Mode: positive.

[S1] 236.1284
236.1281 [999] (C13H18NO3+ precursor), 218.1181 [49] (C13H16NO2+ (H2O lost)), 212.9395 [13], 198.9927 [10], 194.9246 [13], 192.1013 [16] (C11H14NO2+ (C2H4O lost)), 190.1223 [13] (C12H16NO+ (CH2O2 lost)), 190.0864 [11] (C11H12NO2+ (C2H6O lost)), 180.9821 [10], 178.0891 [31], 177.0546 [8] (C10H9O3+ (C3H9N lost)), 176.1068 [22] (C11H14NO+ (C2H4O2 lost)), 162.0915 [11] (C10H12NO+ (C3H6O2 lost)), 138.0550 [22] (C7H8NO2+ (C6H10O lost)), 126.0550 [16] (C6H8NO2+ (C7H10O lost)), 121.0761 [10], 82.9451 [9], 80.9481 [18]
Composition C13H18NO3+; not identified further. It comes off at 0.7 min.

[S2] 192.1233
192.1228 [194] (C8H18NO4+ precursor), 174.1489 [124], 174.1128 [98] (C8H16NO3+ (H2O lost)), 160.0970 [999] (C7H14NO3+ (CH4O lost)), 142.0863 [168] (C7H12NO2+ (CH6O2 lost)), 128.0706 [60] (C6H10NO2+ (C2H8O2 lost)), 118.0863 [125] (C5H12NO2+ (C3H6O2 lost)), 114.0914 [66] (C6H12NO+ (C2H6O3 lost)), 112.0758 [84] (C6H10NO+ (C2H8O3 lost)), 110.0601 [66] (C6H8NO+ (C2H10O3 lost)), 102.0550 [166] (C4H8NO2+ (C4H10O2 lost)), 100.0758 [92] (C5H10NO+ (C3H8O3 lost)), 98.0601 [370] (C5H8NO+ (C3H10O3 lost)), 88.0758 [70] (C4H10NO+ (C4H8O3 lost)), 87.0442 [78] (C4H7O2+ (C4H11NO2 lost)), 86.0602 [148] (C4H8NO+ (C4H10O3 lost)), 84.0445 [97] (C4H6NO+ (C4H12O3 lost)), 83.0494 [71] (C5H7O+ (C3H11NO3 lost))
Composition C8H18NO4+; not identified further. It comes off at 0.9 min.

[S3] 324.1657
307.0946 [79], 306.1551 [212] (C13H24NO7+ (H2O lost)), 306.1055 [186], 292.1392 [999] (C12H22NO7+ (CH4O lost)), 280.1651 [172], 274.1287 [295] (C12H20NO6+ (CH6O2 lost)), 260.1140 [91] (C11H18NO6+ (C2H8O2 lost)), 242.1023 [72] (C11H16NO5+ (C2H10O3 lost)), 160.0970 [194] (C7H14NO3+ (C6H12O5 lost)), 146.0814 [131] (C6H12NO3+ (C7H14O5 lost)), 144.1023 [122] (C7H14NO2+ (C6H12O6 lost)), 130.0864 [718] (C6H12NO2+ (C7H14O6 lost)), 116.0707 [80] (C5H10NO2+), 112.0758 [84] (C6H10NO+), 98.0602 [151] (C5H8NO+), 88.0760 [116] (C4H10NO+), 87.0442 [194] (C4H7O2+), 84.0444 [95] (C4H6NO+)
Composition C13H26NO8+; not identified further. It comes off at 0.9 min.

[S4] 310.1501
293.1142 [574], 292.1294 [379], 292.0859 [307], 278.1242 [999] (C11H20NO7+ (CH4O lost)), 275.1034 [175], 266.1514 [258], 265.0833 [164], 264.1258 [198], 260.1133 [367] (C11H18NO6+ (CH6O2 lost)), 165.0546 [187] (C9H9O3+ (C3H15NO5 lost)), 146.0813 [339] (C6H12NO3+ (C6H12O5 lost)), 130.0865 [315] (C6H12NO2+ (C6H12O6 lost)), 116.0705 [327] (C5H10NO2+ (C7H14O6 lost)), 111.0441 [193] (C6H7O2+ (C6H17NO6 lost)), 98.0600 [250] (C5H8NO+), 97.0285 [200] (C5H5O2+), 87.0443 [153] (C4H7O2+), 84.0445 [225] (C4H6NO+)
Composition C12H24NO8+; not identified further. Another ion of the same compound would help confirm this. It comes off at 0.9 min.

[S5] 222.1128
222.1122 [999] (C12H16NO3+ precursor), 204.1217 [17], 204.1017 [56] (C12H14NO2+ (H2O lost)), 204.0650 [12], 190.1073 [28], 178.0847 [15], 176.1060 [20], 172.0969 [25] (C8H14NO3+ (C4H2 lost)), 164.0707 [17] (C9H10NO2+ (C3H6O lost)), 162.0913 [24] (C10H12NO+ (C2H4O2 lost)), 160.1117 [14] (C11H14N+ (CH2O3 lost)), 146.0811 [30] (C6H12NO3+ (C6H4 lost)), 132.0657 [29] (C5H10NO3+ (C7H6 lost)), 118.0863 [46] (C5H12NO2+ (C7H4O lost)), 112.0757 [20] (C6H10NO+ (C6H6O2 lost)), 100.0758 [13] (C5H10NO+ (C7H6O2 lost)), 88.0758 [20] (C4H10NO+ (C8H6O2 lost)), 86.0603 [14] (C4H8NO+ (C8H8O2 lost))
Composition C12H16NO3+; not identified further. It comes off at 0.9 min.

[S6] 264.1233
264.1237 [999] (C14H18NO4+ precursor), 247.1095 [28], 246.1117 [39] (C14H16NO3+ (H2O lost)), 246.0732 [20], 232.1182 [27], 228.1020 [8] (C14H14NO2+ (2 H2O lost)), 218.1174 [22] (C13H16NO2+ (CH2O2 lost)), 218.0818 [13] (C12H12NO3+ (C2H6O lost)), 214.1075 [14] (C10H16NO4+ (C4H2 lost)), 204.1021 [11] (C12H14NO2+ (C2H4O2 lost)), 202.1230 [11] (C13H16NO+ (CH2O3 lost)), 200.1068 [11] (C13H14NO+ (CH2O2 + H2O lost)), 190.0863 [9] (C11H12NO2+ (C3H6O2 lost)), 182.0810 [11] (C9H12NO3+ (C5H6O lost)), 178.0862 [10] (C10H12NO2+ (C4H6O2 lost)), 164.0701 [9] (C9H10NO2+ (C5H8O2 lost)), 129.1147 [8], 85.0286 [9] (C4H5O2+ (C10H13NO2 lost))
Composition C14H18NO4+; not identified further. It comes off at 0.9 min.

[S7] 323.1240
323.1252 [999] (C15H19N2O6+ precursor), 306.1016 [33], 305.1507 [37], 305.1140 [139] (C15H17N2O5+ (H2O lost)), 305.0774 [40], 295.1301 [14], 288.0874 [16] (C15H14NO5+ (H2O + NH3 lost)), 287.1039 [26], 279.1348 [36] (C14H19N2O4+ (CO2 lost)), 279.0981 [16] (C13H15N2O5+ (C2H4O lost)), 277.1189 [55] (C14H17N2O4+ (CH2O2 lost)), 277.0827 [17] (C13H13N2O5+ (C2H6O lost)), 261.1245 [40] (C14H17N2O3+ (CH2O3 lost)), 259.1083 [22] (C14H15N2O3+ (CH2O2 + H2O lost)), 233.0920 [14] (C12H13N2O3+ (C3H6O3 lost)), 216.1022 [13] (C13H14NO2+ (C2H5NO4 lost)), 191.1177 [13] (C11H15N2O+ (C4H4O5 lost)), 102.0916 [14] (C5H12NO+)
Composition C15H19N2O6+; not identified further. It comes off at 1.0 min.

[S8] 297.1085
297.1093 [999] (C13H17N2O6+ precursor), 280.0789 [63], 279.1348 [174], 279.0980 [377] (C13H15N2O5+ (H2O lost)), 261.1232 [55], 261.0881 [86] (C13H13N2O4+ (2 H2O lost)), 253.1164 [36], 252.0866 [33] (C12H14NO5+ (CH3NO lost)), 251.1031 [146] (C12H15N2O4+ (CH2O2 lost)), 237.0875 [46] (C11H13N2O4+ (C2H4O2 lost)), 235.1081 [75] (C12H15N2O3+ (CH2O3 lost)), 234.0765 [52] (C12H12NO4+ (CH5NO2 lost)), 233.0948 [57], 223.1075 [36] (C11H15N2O3+ (C2H2O3 lost)), 207.1132 [36] (C11H15N2O2+ (C2H2O4 lost)), 205.0987 [40], 190.0870 [33] (C11H12NO2+ (C2H5NO4 lost)), 110.0603 [35] (C6H8NO+ (C7H9NO5 lost))
Composition C13H17N2O6+; not identified further. It comes off at 1.0 min.

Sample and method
Source given for the study: environmental samples
Acquired on: Q Exactive
Preparation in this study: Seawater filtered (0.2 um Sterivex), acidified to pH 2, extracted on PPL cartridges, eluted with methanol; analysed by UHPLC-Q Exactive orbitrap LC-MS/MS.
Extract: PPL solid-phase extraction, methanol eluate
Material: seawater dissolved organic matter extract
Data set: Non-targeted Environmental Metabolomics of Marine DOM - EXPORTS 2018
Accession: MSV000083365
